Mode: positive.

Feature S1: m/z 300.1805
(74.097 14%); (107.086 17%) "C8H11+"; (111.081 16%) "C7H11O+"
(113.060 32%) "C6H9O2+"; (123.080 13%) "C8H11O+"; (125.096 11%) "C8H13O+"
(129.055 12%) "C6H9O3+"; (153.091 13%) "C9H13O2+"; (163.112 10%) "C11H15O+"
(179.107 11%) "C11H15O2+"; (181.086 59%) "C10H13O3+"; (181.122 28%) "C11H17O2+"
(195.138 8%) "C12H19O2+"; (205.123 14%) "C13H17O2+ (C2H9NO3 lost)"; (207.101 16%) "C12H15O3+ (C3H11NO2 lost)"
(217.849 15%); (219.138 10%) "C14H19O2+ (CH7NO3 lost)"; (223.133 75%) "C13H19O3+ (C2H7NO2 lost)"
(225.112 41%) "C12H17O4+ (C3H9NO lost)"; (247.133 10%) "C15H19O3+ (2 H2O + NH3 lost)"; (265.144 55%) "C15H21O4+ (H2O + NH3 lost)"
(283.154 100%) "C15H23O5+ (NH3 lost)"
Assignment: Composition C15H26NO5+; not identified further. Confidence 1.00. Eluted at 343 s.

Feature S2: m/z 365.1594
(109.065 44%) "C7H9O+"; (157.101 48%) "C12H13+"; (161.096 45%) "C11H13O+"
(171.117 41%) "C13H15+"; (173.096 46%) "C12H13O+"; (185.097 47%) "C13H13O+"
(189.091 44%) "C12H13O2+"; (199.112 56%) "C14H15O+"; (213.127 51%)
(227.106 55%) "C15H15O2+"; (231.101 44%); (241.122 65%) "C16H17O2+"
(245.081 43%) "C14H13O4+"; (245.115 45%); (259.133 48%) "C16H19O3+"
(269.117 45%); (273.148 41%) "C17H21O3+ (C2H4O4 lost)"; (287.128 70%) "C17H19O4+ (C2H6O3 lost)"
(301.143 50%); (319.154 45%); (347.149 50%)
(365.159 100%) "C19H25O7+ precursor"
Assignment: Likely formula C19H24O7 ([M+H]+, ion C19H25O7+). Confidence 0.94. Eluted at 326 s.

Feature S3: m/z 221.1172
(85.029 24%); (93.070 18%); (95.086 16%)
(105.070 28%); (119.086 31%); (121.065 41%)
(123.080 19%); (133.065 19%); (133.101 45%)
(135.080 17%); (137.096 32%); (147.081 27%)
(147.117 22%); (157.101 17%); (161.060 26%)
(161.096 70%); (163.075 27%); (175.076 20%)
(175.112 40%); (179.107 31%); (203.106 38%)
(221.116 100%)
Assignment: No annotation. Eluted at 319 s.

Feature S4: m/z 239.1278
(83.050 16%) "C5H7O+"; (85.029 100%) "C4H5O2+"; (93.070 15%) "C7H9+"
(95.086 36%) "C7H11+"; (97.065 33%) "C6H9O+"; (107.086 39%) "C8H11+"
(109.065 15%) "C7H9O+"; (109.102 15%) "C8H13+"; (113.096 16%) "C7H13O+"
(119.086 17%) "C9H11+"; (121.065 21%) "C8H9O+"; (125.096 85%) "C8H13O+"
(133.101 19%) "C10H13+"; (137.096 64%) "C9H13O+"; (139.075 27%) "C8H11O2+"
(161.096 38%) "C11H13O+ (C2H6O3 lost)"; (163.075 24%) "C10H11O2+ (C3H8O2 lost)"; (179.070 17%) "C10H11O3+ (C3H8O lost)"
(179.107 56%) "C11H15O2+ (C2H4O2 lost)"; (203.107 19%) "C13H15O2+ (2 H2O lost)"; (221.117 29%)
(239.125 15%)
Assignment: Likely formula C13H18O4 ([M+H]+, ion C13H19O4+). Confidence 0.96. Eluted at 318 s.

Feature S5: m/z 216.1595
(55.055 4%) "C4H7+"; (67.055 4%); (69.071 19%) "C5H9+"
(79.055 5%) "C6H7+"; (81.070 15%) "C6H9+"; (83.050 5%) "C5H7O+"
(93.070 15%) "C7H9+"; (95.086 6%) "C7H11+"; (97.065 8%) "C6H9O+"
(97.102 15%) "C7H13+"; (100.076 4%) "C5H10NO+"; (107.086 7%) "C8H11+"
(111.117 10%) "C8H15+"; (121.101 55%) "C9H13+ (C2H9NO3 lost)"; (131.086 6%) "C10H11+ (CH11NO3 lost)"
(138.128 18%) "C9H16N+ (C2H6O3 lost)"; (139.112 51%) "C9H15O+ (C2H7NO2 lost)"; (149.096 12%) "C10H13O+ (CH9NO2 lost)"
(156.139 14%) "C9H18NO+ (C2H4O2 lost)"; (167.107 4%); (171.056 5%)
(184.133 100%) "C10H18NO2+ (CH4O lost)"
Assignment: Likely formula C11H21NO3 ([M+H]+, ion C11H22NO3+). Class: Fatty Acyls. Confidence 0.99. Eluted at 348 s.

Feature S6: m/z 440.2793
(57.071 4%) "C4H9+"; (74.097 42%) "C4H12N+"; (83.050 1%)
(105.070 1%); (145.101 1%); (157.101 2%) "C12H13+"
(174.128 2%) "C12H16N+"; (175.135 2%); (192.138 2%) "C12H18NO+"
(202.159 1%); (217.774 3%); (288.196 10%)
(345.134 1%); (422.270 5%) "C27H36NO3+ (H2O lost)"; (440.279 100%) "C27H38NO4+ precursor"
Assignment: Composition C27H38NO4+; not identified further. Confidence 0.97. Eluted at 327 s.

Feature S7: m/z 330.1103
(74.097 22%) "C4H12N+"; (94.066 14%) "C6H8N+"; (122.060 100%) "C7H8NO+"
(123.068 89%) "C7H9NO+•"; (136.076 4%) "C8H10NO+"; (138.091 4%) "C8H12NO+"
(164.071 5%) "C9H10NO2+"; (190.087 5%) "C11H12NO2+"; (191.094 11%) "C11H13NO2+•"
(192.102 3%); (208.097 11%) "C11H14NO3+"; (209.105 11%) "C11H15NO3+•"
(266.138 5%)
Assignment: Best formula C14H20NO6P as [M+H]+; not identified further. Eluted at 338 s.

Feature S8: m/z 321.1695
(69.034 28%) "C4H5O+"; (93.070 29%) "C7H9+"; (105.070 34%) "C8H9+"
(109.065 25%) "C7H9O+"; (119.086 100%) "C9H11+"; (121.065 58%) "C8H9O+"
(131.086 32%) "C10H11+"; (145.101 34%) "C11H13+"; (147.081 33%) "C10H11O+"
(157.101 28%) "C12H13+"; (159.080 29%) "C11H11O+"; (159.117 36%) "C12H15+"
(161.096 26%) "C11H13O+"; (173.096 45%) "C12H13O+"; (173.132 28%) "C13H17+"
(187.112 40%) "C13H15O+"; (201.091 29%) "C13H13O2+"; (201.127 25%) "C14H17O+"
(215.106 39%); (243.101 31%) "C15H15O3+ (C3H10O2 lost)"; (303.159 26%)
(321.170 39%) "C18H25O5+ precursor"
Assignment: Likely formula C18H24O5 ([M+H]+, ion C18H25O5+). Confidence 0.86. Eluted at 327 s.

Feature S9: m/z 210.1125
(105.070 3%); (107.086 6%) "C8H11+"; (122.097 20%) "C8H12N+ (C3H4O3 lost)"
(136.075 3%); (150.091 100%) "C9H12NO+ (C2H4O2 lost)"; (178.050 5%)
(178.086 98%) "C10H12NO2+ (CH4O lost)"; (192.101 7%); (210.113 46%) "C11H16NO3+ precursor"
Assignment: Composition C11H16NO3+; not identified further. Confidence 1.00. Eluted at 337 s.

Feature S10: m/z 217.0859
(123.044 3%); (129.070 5%) "C10H9+ (C3H4O3 lost)"; (143.086 3%)
(157.065 100%) "C11H9O+ (C2H4O2 lost)"; (157.101 5%); (167.049 4%)
(171.080 4%); (171.117 5%); (185.060 76%) "C12H9O2+ (CH4O lost)"
(189.091 7%) "C12H13O2+ (CO lost)"; (199.076 7%) "C13H11O2+ (H2O lost)"; (202.063 6%)
(217.086 92%) "C13H13O3+ precursor"
Assignment: Composition C13H13O3+; not identified further. Confidence 1.00. Eluted at 337 s.

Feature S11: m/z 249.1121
(105.070 40%) "C8H9+"; (119.086 46%) "C9H11+"; (131.086 25%) "C10H11+"
(133.101 44%) "C10H13+"; (143.086 39%) "C11H11+"; (145.101 32%) "C11H13+"
(147.081 53%) "C10H11O+"; (147.117 35%) "C11H15+"; (157.101 31%) "C12H13+ (C2H4O4 lost)"
(161.060 31%) "C10H9O2+ (C4H8O2 lost)"; (161.096 80%) "C11H13O+ (C3H4O3 lost)"; (175.075 50%) "C11H11O2+ (C3H6O2 lost)"
(175.112 56%) "C12H15O+ (C2H2O3 lost)"; (189.055 34%) "C11H9O3+ (C3H8O lost)"; (189.091 100%) "C12H13O2+ (C2H4O2 lost)"
(189.127 47%); (203.107 66%) "C13H15O2+ (CH2O2 lost)"; (203.142 32%)
(217.086 23%) "C13H13O3+ (CH4O lost)"; (231.102 26%) "C14H15O3+ (H2O lost)"; (231.138 39%)
(249.113 66%) "C14H17O4+ precursor"
Assignment: Composition C14H17O4+; not identified further. Confidence 0.99. Eluted at 337 s.

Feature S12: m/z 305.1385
(119.086 18%) "C9H11+"; (131.086 18%) "C10H11+"; (143.086 27%) "C11H11+"
(145.101 21%) "C11H13+"; (157.101 32%) "C12H13+"; (171.117 34%) "C13H15+"
(173.096 22%) "C12H13O+"; (185.096 29%) "C13H13O+"; (185.133 23%) "C14H17+"
(189.091 20%) "C12H13O2+"; (199.076 18%) "C13H11O2+"; (199.112 33%) "C14H15O+"
(203.106 28%); (213.090 22%); (217.122 29%) "C14H17O2+ (C3H4O3 lost)"
(227.107 23%) "C15H15O2+ (C2H6O3 lost)"; (231.100 22%); (245.083 18%)
(245.118 36%) "C15H17O3+ (C2H4O2 lost)"; (259.133 30%) "C16H19O3+ (CH2O2 lost)"; (287.129 23%) "C17H19O4+ (H2O lost)"
(305.138 100%) "C17H21O5+ precursor"
Assignment: Composition C17H21O5+; not identified further. Confidence 1.00. Eluted at 345 s.

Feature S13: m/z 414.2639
(55.055 4%); (57.071 8%) "C4H9+"; (67.055 10%) "C5H7+"
(74.097 77%) "C4H12N+"; (79.055 59%) "C6H7+"; (87.045 19%) "C4H7O2+"
(91.055 9%) "C7H7+"; (93.070 100%) "C7H9+"; (95.049 3%)
(105.070 5%) "C8H9+"; (121.101 53%) "C9H13+"; (123.081 23%) "C8H11O+"
(162.127 8%) "C11H16N+"; (190.123 82%) "C12H16NO+"; (208.134 5%) "C12H18NO2+"
(217.968 3%); (414.264 66%) "C25H36NO4+ precursor"
Assignment: Ion formula probably C25H36NO4+. Confidence 0.79. Eluted at 335 s.

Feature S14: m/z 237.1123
(81.070 24%) "C6H9+"; (93.070 24%) "C7H9+"; (107.086 42%) "C8H11+"
(121.065 27%) "C8H9O+"; (121.101 32%) "C9H13+"; (123.081 27%) "C8H11O+"
(131.086 44%) "C10H11+"; (135.081 71%) "C9H11O+"; (145.101 27%) "C11H13+ (C2H4O4 lost)"
(149.096 69%) "C10H13O+ (C3H4O3 lost)"; (151.075 33%) "C9H11O2+ (C4H6O2 lost)"; (159.081 30%) "C11H11O+ (C2H6O3 lost)"
(163.075 63%) "C10H11O2+ (C3H6O2 lost)"; (163.112 37%) "C11H15O+ (C2H2O3 lost)"; (177.055 26%)
(177.091 100%) "C11H13O2+ (C2H4O2 lost)"; (177.127 29%); (191.107 47%) "C12H15O2+ (CH2O2 lost)"
(205.086 34%); (209.116 36%); (219.138 27%)
(237.109 47%)
Assignment: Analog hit: artemisinin | CC1CCC2C(C)C(=O)OC3OC4(C)CCC1C32OO4 | [M+H-H2O]+ | delta -28.0313 | -C2H4. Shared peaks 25, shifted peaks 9. Ion formula C13H17O4+. The formula is firmer than the structure. Eluted at 343 s.

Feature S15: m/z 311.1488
(83.050 30%) "C5H7O+"; (97.065 22%) "C6H9O+"; (109.065 12%) "C7H9O+"
(125.060 12%) "C7H9O2+"; (137.060 14%) "C8H9O2+"; (145.101 12%) "C11H13+"
(159.081 11%) "C11H11O+"; (159.117 15%) "C12H15+"; (169.101 12%) "C13H13+"
(173.096 23%) "C12H13O+"; (177.091 11%) "C11H13O2+"; (177.128 12%) "C12H17O+"
(187.112 34%) "C13H15O+"; (191.107 22%) "C12H15O2+"; (201.091 12%) "C13H13O2+"
(205.122 69%) "C13H17O2+"; (215.107 34%) "C14H15O2+ (C2H8O4 lost)"; (219.100 11%)
(233.117 100%) "C14H17O3+ (C2H6O3 lost)"; (247.134 11%) "C15H19O3+ (CH2O2 + H2O lost)"; (261.112 16%)
(265.144 67%) "C15H21O4+ (CH2O2 lost)"
Assignment: Likely formula C16H22O6 ([M+H]+, ion C16H23O6+). Confidence 0.97. Eluted at 337 s.

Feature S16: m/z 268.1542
(119.086 7%) "C9H11+"; (120.090 5%); (124.076 6%) "C7H10NO+"
(136.075 4%); (147.080 10%) "C10H11O+"; (148.075 24%)
(149.096 5%) "C10H13O+"; (150.092 7%) "C9H12NO+"; (152.070 15%) "C8H10NO2+"
(162.091 5%) "C10H12NO+"; (164.107 4%) "C10H14NO+"; (176.071 9%)
(176.108 9%) "C11H14NO+ (C3H8O3 lost)"; (178.086 21%) "C10H12NO2+ (C4H10O2 lost)"; (180.101 36%)
(190.123 28%) "C12H16NO+ (C2H6O3 lost)"; (200.107 7%) "C13H14NO+ (CH8O3 lost)"; (208.096 38%) "C11H14NO3+ (C3H8O lost)"
(218.118 9%) "C13H16NO2+ (CH6O2 lost)"; (236.128 5%) "C13H18NO3+ (CH4O lost)"; (250.144 100%) "C14H20NO3+ (H2O lost)"
(268.157 14%) "C14H22NO4+ precursor"
Assignment: Composition C14H22NO4+; not identified further. Confidence 1.00. Eluted at 324 s.

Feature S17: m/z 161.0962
(69.034 4%) "C4H5O+ (C7H8 lost)"; (78.950 3%); (79.055 3%) "C6H7+ (C5H6O lost)"
(91.055 9%) "C7H7+ (C4H6O lost)"; (93.070 3%) "C7H9+ (C4H4O lost)"; (105.070 45%) "C8H9+ (C3H4O lost)"
(107.049 2%) "C7H7O+ (C4H6 lost)"; (114.971 3%); (115.055 4%) "C9H7+ (C2H6O lost)"
(117.070 6%) "C9H9+ (C2H4O lost)"; (119.086 18%) "C9H11+ (C2H2O lost)"; (121.065 4%) "C8H9O+ (C3H4 lost)"
(128.062 7%) "C10H8+•"; (131.049 3%) "C9H7O+ (C2H6 lost)"; (131.086 6%) "C10H11+ (CH2O lost)"
(133.065 15%) "C9H9O+ (C2H4 lost)"; (133.101 42%) "C10H13+ (CO lost)"; (137.987 7%)
(143.086 11%) "C11H11+ (H2O lost)"; (145.065 3%) "C10H9O+ (CH4 lost)"; (146.073 48%) "C10H10O+•"
(161.096 100%) "C11H13O+ precursor"
Assignment: Composition C11H13O+; not identified further. Confidence 1.00. Eluted at 349 s.

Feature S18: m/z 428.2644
(57.071 9%) "C4H9+"; (74.097 100%) "C4H12N+"; (83.050 6%) "C5H7O+"
(93.071 6%) "C7H9+"; (95.050 19%) "C6H7O+"; (95.086 8%) "C7H11+"
(97.065 12%) "C6H9O+"; (109.065 7%) "C7H9O+"; (125.060 11%) "C7H9O2+"
(133.101 4%); (137.096 13%) "C9H13O+"; (143.070 5%) "C7H11O3+"
(155.071 4%) "C8H11O3+"; (156.139 7%) "C9H18NO+"; (165.091 44%) "C10H13O2+"
(196.170 10%) "C12H22NO+"; (215.090 7%); (220.911 4%)
(255.124 6%) "C13H19O5+"; (333.133 4%); (410.255 4%)
(428.267 7%) "C22H38NO7+ precursor"
Assignment: Composition C22H38NO7+; not identified further. Confidence 0.98. Eluted at 347 s.

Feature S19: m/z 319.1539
(143.086 41%) "C11H11+"; (147.080 34%) "C10H11O+"; (157.101 53%) "C12H13+"
(171.081 38%) "C12H11O+"; (171.117 52%) "C13H15+"; (185.096 46%) "C13H13O+"
(185.133 37%) "C14H17+"; (187.113 36%) "C13H15O+"; (199.112 51%) "C14H15O+"
(213.091 49%) "C14H13O2+"; (213.127 54%) "C15H17O+"; (227.107 39%) "C15H15O2+ (C3H8O3 lost)"
(227.144 39%) "C16H19O+ (C2H4O4 lost)"; (231.100 41%); (241.122 38%)
(255.137 43%); (259.097 42%) "C15H15O4+ (C3H8O lost)"; (259.133 51%) "C16H19O3+ (C2H4O2 lost)"
(273.112 41%) "C16H17O4+ (C2H6O lost)"; (273.148 59%) "C17H21O3+ (CH2O2 lost)"; (301.143 50%)
(319.154 100%) "C18H23O5+ precursor"
Assignment: Likely formula C18H22O5 ([M+H]+, ion C18H23O5+). Confidence 0.93. Eluted at 321 s.

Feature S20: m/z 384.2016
(55.055 15%) "C4H7+"; (57.071 10%) "C4H9+"; (59.050 62%) "C3H7O+"
(74.097 100%) "C4H12N+"; (79.055 21%) "C6H7+"; (93.071 16%) "C7H9+"
(96.045 12%) "C5H6NO+"; (105.070 7%) "C8H9+"; (107.049 59%) "C7H7O+"
(107.086 17%) "C8H11+"; (114.055 16%) "C5H8NO2+"; (117.091 16%) "C6H13O2+"
(121.101 20%) "C9H13+"; (128.071 15%) "C6H10NO2+"; (146.081 12%) "C6H12NO3+"
(149.096 54%) "C10H13O+"; (182.081 11%) "C9H12NO3+"; (200.092 8%) "C9H14NO4+"
(204.087 27%) "C8H14NO5+"; (218.103 22%) "C9H16NO5+"; (236.114 6%) "C9H18NO6+"
(303.160 8%) "C18H23O4+ (CH7NO3 lost)"
Assignment: Composition C19H30NO7+; not identified further. Confidence 0.97. Eluted at 328 s.

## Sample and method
Source given for the study: environmental samples
Acquired on: Q Exactive HF
Preparation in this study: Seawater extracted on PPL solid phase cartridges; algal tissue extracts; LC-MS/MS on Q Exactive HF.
This injection: material: seawater dissolved organic matter; water position: Benthos; setting: kelp forest site 1; extract: PPL solid phase extraction
Study: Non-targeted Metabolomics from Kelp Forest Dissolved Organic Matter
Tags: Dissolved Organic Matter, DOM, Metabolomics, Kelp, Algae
